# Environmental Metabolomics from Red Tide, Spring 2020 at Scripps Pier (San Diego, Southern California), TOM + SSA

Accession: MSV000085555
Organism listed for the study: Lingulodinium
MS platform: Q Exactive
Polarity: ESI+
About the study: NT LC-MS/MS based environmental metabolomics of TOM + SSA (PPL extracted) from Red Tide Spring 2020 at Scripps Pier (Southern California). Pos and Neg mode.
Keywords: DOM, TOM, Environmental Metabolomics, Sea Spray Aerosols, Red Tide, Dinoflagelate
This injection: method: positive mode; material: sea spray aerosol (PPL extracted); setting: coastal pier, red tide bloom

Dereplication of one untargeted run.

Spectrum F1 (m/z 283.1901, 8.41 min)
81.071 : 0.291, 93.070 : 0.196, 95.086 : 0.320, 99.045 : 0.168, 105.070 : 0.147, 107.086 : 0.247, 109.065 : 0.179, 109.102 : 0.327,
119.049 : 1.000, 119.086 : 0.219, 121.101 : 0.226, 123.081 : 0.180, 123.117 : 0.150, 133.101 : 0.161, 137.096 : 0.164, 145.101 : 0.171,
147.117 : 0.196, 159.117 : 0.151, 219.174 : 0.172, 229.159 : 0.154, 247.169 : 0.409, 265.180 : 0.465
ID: C16H27O4+; most likely C16H26O4 as [M+H]+. No structure assigned. Estimated probability 0.81.
Assigned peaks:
  81.071 C6H9+
  93.070 C7H9+
  95.086 C7H11+
  99.045 C5H7O2+
  105.070 C8H9+
  107.086 C8H11+
  109.065 C7H9O+
  109.102 C8H13+
  119.049 C8H7O+
  119.086 C9H11+
  123.117 C9H15+
  145.101 C11H13+
  147.117 C11H15+
  219.174 C15H23O+ loss of CH2O2 + H2O
  229.159 C16H21O+ loss of 3 H2O
  247.169 C16H23O2+ loss of 2 H2O
  265.180 C16H25O3+ loss of H2O

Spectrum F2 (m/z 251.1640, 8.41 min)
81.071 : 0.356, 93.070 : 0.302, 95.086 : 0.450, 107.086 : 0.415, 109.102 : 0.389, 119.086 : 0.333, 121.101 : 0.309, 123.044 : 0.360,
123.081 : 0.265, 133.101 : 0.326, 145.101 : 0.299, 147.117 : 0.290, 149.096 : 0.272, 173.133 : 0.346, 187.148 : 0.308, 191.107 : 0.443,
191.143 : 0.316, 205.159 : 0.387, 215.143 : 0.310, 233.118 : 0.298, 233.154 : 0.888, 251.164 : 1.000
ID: C15H23O3+; most likely C15H22O3 as [M+H]+. No structure assigned. Estimated probability 0.84.
Assigned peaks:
  81.071 C6H9+
  93.070 C7H9+
  95.086 C7H11+
  107.086 C8H11+
  109.102 C8H13+
  119.086 C9H11+
  123.044 C7H7O2+
  145.101 C11H13+
  147.117 C11H15+
  173.133 C13H17+ loss of C2H6O3
  187.148 C14H19+ loss of CH2O2 + H2O
  191.107 C12H15O2+ loss of C3H8O
  191.143 C13H19O+ loss of C2H4O2
  205.159 C14H21O+ loss of CH2O2
  215.143 C15H19O+ loss of 2 H2O
  233.154 C15H21O2+ loss of H2O
  251.164 C15H23O3+ precursor

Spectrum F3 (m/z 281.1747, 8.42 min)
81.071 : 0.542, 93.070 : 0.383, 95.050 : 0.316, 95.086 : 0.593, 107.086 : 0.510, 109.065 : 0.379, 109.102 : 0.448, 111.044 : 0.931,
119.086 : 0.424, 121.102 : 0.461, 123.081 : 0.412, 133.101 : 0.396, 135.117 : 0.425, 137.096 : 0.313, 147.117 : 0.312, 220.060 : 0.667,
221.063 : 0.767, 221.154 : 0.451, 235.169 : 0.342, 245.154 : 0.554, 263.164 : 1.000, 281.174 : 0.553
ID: Ion formula C16H25O4+; adduct and structure open. Estimated probability 1.00.
Assigned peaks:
  81.071 C6H9+
  93.070 C7H9+
  95.050 C6H7O+
  95.086 C7H11+
  107.086 C8H11+
  109.065 C7H9O+
  109.102 C8H13+
  111.044 C6H7O2+
  119.086 C9H11+
  135.117 C10H15+
  147.117 C11H15+
  221.154 C14H21O2+ loss of C2H4O2
  235.169 C15H23O2+ loss of CH2O2
  245.154 C16H21O2+ loss of 2 H2O
  263.164 C16H23O3+ loss of H2O
  281.174 C16H25O4+ precursor

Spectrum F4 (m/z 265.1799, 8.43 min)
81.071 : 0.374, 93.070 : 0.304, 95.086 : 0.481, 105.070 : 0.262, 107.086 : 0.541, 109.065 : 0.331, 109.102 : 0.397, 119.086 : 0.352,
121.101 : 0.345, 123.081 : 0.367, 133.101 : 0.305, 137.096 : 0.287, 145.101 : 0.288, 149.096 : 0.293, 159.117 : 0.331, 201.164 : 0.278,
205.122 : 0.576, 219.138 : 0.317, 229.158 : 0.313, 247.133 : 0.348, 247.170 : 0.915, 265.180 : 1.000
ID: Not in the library, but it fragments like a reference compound (CC1=C(CCC(C)CC(=O)O)C2(C)CCCC(C)(C)C2C(=O)C1) offset by -56.0626 = -C4H8. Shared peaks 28, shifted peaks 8. That gives C16H24O3 ([M+H]+). The scaffold is a hypothesis. Co-elutes with F1, which gives this ion as a fragment: possibly formed in the source.
Assigned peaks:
  81.071 C6H9+
  93.070 C7H9+
  95.086 C7H11+
  105.070 C8H9+
  107.086 C8H11+
  109.065 C7H9O+
  109.102 C8H13+
  119.086 C9H11+
  145.101 C11H13+
  159.117 C12H15+
  201.164 C15H21+ loss of CH2O2 + H2O
  229.158 C16H21O+ loss of 2 H2O
  247.170 C16H23O2+ loss of H2O
  265.180 C16H25O3+ precursor

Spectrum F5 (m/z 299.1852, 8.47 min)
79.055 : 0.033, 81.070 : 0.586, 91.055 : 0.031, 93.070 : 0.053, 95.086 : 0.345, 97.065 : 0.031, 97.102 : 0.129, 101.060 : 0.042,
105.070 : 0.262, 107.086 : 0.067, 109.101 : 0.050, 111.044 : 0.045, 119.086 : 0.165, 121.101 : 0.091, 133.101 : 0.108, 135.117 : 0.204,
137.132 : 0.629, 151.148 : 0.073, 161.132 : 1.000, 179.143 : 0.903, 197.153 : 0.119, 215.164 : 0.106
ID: Ion formula C16H27O5+; adduct and structure open. Estimated probability 0.99.
Assigned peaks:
  81.070 C6H9+
  93.070 C7H9+
  95.086 C7H11+
  97.102 C7H13+
  101.060 C5H9O2+
  105.070 C8H9+
  107.086 C8H11+
  109.101 C8H13+
  111.044 C6H7O2+
  119.086 C9H11+
  135.117 C10H15+
  137.132 C10H17+
  151.148 C11H19+
  161.132 C12H17+
  179.143 C12H19O+
  197.153 C12H21O2+
  215.164 C12H23O3+ loss of C4H4O2

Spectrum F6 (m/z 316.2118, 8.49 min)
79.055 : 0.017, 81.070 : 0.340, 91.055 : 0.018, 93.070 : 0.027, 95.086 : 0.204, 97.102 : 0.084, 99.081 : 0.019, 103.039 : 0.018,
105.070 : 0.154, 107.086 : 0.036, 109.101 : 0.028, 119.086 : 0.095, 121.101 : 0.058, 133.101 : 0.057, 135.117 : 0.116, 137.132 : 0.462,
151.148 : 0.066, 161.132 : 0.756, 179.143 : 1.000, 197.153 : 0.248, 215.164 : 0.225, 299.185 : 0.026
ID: Ion formula C16H30NO5+; adduct and structure open. Estimated probability 1.00.
Assigned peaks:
  81.070 C6H9+
  95.086 C7H11+
  97.102 C7H13+
  105.070 C8H9+
  119.086 C9H11+
  135.117 C10H15+
  137.132 C10H17+
  151.148 C11H19+
  161.132 C12H17+
  179.143 C12H19O+
  197.153 C12H21O2+
  215.164 C12H23O3+

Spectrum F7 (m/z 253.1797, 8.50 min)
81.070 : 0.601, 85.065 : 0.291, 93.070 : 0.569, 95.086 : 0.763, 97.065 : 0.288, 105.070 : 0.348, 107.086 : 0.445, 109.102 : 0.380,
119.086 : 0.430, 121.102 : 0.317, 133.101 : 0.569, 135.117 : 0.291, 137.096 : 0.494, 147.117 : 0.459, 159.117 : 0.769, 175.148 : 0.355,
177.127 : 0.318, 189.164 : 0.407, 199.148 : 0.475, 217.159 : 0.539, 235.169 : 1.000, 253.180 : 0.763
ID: Ion formula C15H25O3+; adduct and structure open. Estimated probability 1.00.
Assigned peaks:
  81.070 C6H9+
  85.065 C5H9O+
  93.070 C7H9+
  95.086 C7H11+
  97.065 C6H9O+
  105.070 C8H9+
  107.086 C8H11+
  109.102 C8H13+
  119.086 C9H11+
  135.117 C10H15+
  147.117 C11H15+
  159.117 C12H15+ loss of C3H10O3
  175.148 C13H19+ loss of C2H6O3
  177.127 C12H17O+ loss of C3H8O2
  189.164 C14H21+ loss of CH2O2 + H2O
  199.148 C15H19+ loss of 3 H2O
  217.159 C15H21O+ loss of 2 H2O
  235.169 C15H23O2+ loss of H2O
  253.180 C15H25O3+ precursor

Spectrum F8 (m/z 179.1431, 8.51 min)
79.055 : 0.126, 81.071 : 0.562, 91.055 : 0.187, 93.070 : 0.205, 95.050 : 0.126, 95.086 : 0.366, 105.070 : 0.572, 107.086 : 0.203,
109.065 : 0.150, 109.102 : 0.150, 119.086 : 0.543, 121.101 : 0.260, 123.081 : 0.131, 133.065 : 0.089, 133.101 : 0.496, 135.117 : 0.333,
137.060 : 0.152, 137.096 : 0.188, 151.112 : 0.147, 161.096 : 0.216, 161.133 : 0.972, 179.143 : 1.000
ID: Ion formula C12H19O+; adduct and structure open. Estimated probability 1.00.
Assigned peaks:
  79.055 C6H7+
  81.071 C6H9+ loss of C6H10O
  91.055 C7H7+ loss of C5H12O
  93.070 C7H9+ loss of C5H10O
  95.050 C6H7O+ loss of C6H12
  95.086 C7H11+ loss of C5H8O
  105.070 C8H9+ loss of C4H10O
  107.086 C8H11+ loss of C4H8O
  109.065 C7H9O+ loss of C5H10
  109.102 C8H13+ loss of C4H6O
  119.086 C9H11+ loss of C3H8O
  135.117 C10H15+ loss of C2H4O
  151.112 C10H15O+ loss of C2H4
  161.133 C12H17+ loss of H2O
  179.143 C12H19O+ precursor

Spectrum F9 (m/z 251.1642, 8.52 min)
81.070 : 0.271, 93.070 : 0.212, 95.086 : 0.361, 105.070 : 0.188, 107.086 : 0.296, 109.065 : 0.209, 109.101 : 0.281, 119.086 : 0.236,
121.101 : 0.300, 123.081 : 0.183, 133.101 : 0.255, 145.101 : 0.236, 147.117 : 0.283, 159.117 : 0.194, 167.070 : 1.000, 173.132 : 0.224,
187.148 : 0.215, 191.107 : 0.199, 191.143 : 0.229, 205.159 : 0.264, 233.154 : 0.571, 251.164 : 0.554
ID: Ion formula C15H23O3+; adduct and structure open. Estimated probability 1.00.
Assigned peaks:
  81.070 C6H9+
  93.070 C7H9+
  95.086 C7H11+
  105.070 C8H9+
  107.086 C8H11+
  109.065 C7H9O+
  109.101 C8H13+
  119.086 C9H11+
  145.101 C11H13+
  147.117 C11H15+
  159.117 C12H15+ loss of C3H8O3
  167.070 C9H11O3+ loss of C6H12
  173.132 C13H17+ loss of C2H6O3
  187.148 C14H19+ loss of CH2O2 + H2O
  191.107 C12H15O2+ loss of C3H8O
  191.143 C13H19O+ loss of C2H4O2
  205.159 C14H21O+ loss of CH2O2
  233.154 C15H21O2+ loss of H2O
  251.164 C15H23O3+ precursor

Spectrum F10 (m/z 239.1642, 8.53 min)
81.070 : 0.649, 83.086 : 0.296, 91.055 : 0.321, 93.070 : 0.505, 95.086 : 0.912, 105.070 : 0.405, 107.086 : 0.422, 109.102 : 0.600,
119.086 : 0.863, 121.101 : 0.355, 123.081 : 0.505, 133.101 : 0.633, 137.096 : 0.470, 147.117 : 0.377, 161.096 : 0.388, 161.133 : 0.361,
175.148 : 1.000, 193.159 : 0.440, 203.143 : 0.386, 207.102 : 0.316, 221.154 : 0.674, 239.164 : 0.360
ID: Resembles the [M+H-H2O]+ spectrum of 5-hydroxyculmorin (CC1(C)C(O)CCC2(C)C3C(O)CC2(C)C(O)C31, m/z 237.1849); the precursor differs by +O -CH2. 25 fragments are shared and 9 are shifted. That gives C14H23O3+. The formula is firmer than the structure.
Assigned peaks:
  81.070 C6H9+
  83.086 C6H11+
  91.055 C7H7+
  93.070 C7H9+
  95.086 C7H11+
  105.070 C8H9+
  107.086 C8H11+
  109.102 C8H13+
  119.086 C9H11+
  147.117 C11H15+ loss of C3H8O3
  161.096 C11H13O+ loss of C3H10O2
  161.133 C12H17+ loss of C2H6O3
  175.148 C13H19+ loss of CH2O2 + H2O
  193.159 C13H21O+ loss of CH2O2
  203.143 C14H19O+ loss of 2 H2O
  221.154 C14H21O2+ loss of H2O
  239.164 C14H23O3+ precursor

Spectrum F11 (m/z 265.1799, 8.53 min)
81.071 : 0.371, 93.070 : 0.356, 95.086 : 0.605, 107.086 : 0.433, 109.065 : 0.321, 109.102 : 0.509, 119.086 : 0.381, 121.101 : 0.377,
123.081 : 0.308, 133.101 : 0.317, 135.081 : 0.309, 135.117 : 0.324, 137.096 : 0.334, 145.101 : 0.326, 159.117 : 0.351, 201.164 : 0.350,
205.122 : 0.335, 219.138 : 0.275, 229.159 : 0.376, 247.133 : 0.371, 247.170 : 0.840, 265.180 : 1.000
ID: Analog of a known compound (CC1=C(CCC(C)CC(=O)O)C2(C)CCCC(C)(C)C2C(=O)C1); mass difference -56.0626, -C4H8. 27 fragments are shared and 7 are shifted. That gives C16H24O3 ([M+H]+). The link is tentative.
Assigned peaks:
  81.071 C6H9+
  93.070 C7H9+
  95.086 C7H11+
  107.086 C8H11+
  109.065 C7H9O+
  109.102 C8H13+
  119.086 C9H11+
  135.117 C10H15+
  145.101 C11H13+
  159.117 C12H15+
  201.164 C15H21+ loss of CH2O2 + H2O
  229.159 C16H21O+ loss of 2 H2O
  247.170 C16H23O2+ loss of H2O
  265.180 C16H25O3+ precursor

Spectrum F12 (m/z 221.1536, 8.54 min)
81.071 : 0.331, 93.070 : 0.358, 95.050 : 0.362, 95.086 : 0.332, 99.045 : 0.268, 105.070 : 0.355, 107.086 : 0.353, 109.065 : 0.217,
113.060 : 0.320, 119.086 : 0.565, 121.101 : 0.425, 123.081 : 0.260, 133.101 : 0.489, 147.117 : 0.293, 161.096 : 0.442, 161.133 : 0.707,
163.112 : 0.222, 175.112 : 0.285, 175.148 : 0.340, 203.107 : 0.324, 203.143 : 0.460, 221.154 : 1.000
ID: Ion formula C14H21O2+; adduct and structure open. Estimated probability 0.99.
Assigned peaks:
  81.071 C6H9+
  93.070 C7H9+
  95.050 C6H7O+
  95.086 C7H11+
  99.045 C5H7O2+
  105.070 C8H9+
  107.086 C8H11+
  109.065 C7H9O+
  113.060 C6H9O2+
  119.086 C9H11+
  147.117 C11H15+ loss of C3H6O2
  161.096 C11H13O+ loss of C3H8O
  161.133 C12H17+ loss of C2H4O2
  163.112 C11H15O+ loss of C3H6O
  175.112 C12H15O+ loss of C2H6O
  175.148 C13H19+ loss of CH2O2
  203.143 C14H19O+ loss of H2O
  221.154 C14H21O2+ precursor
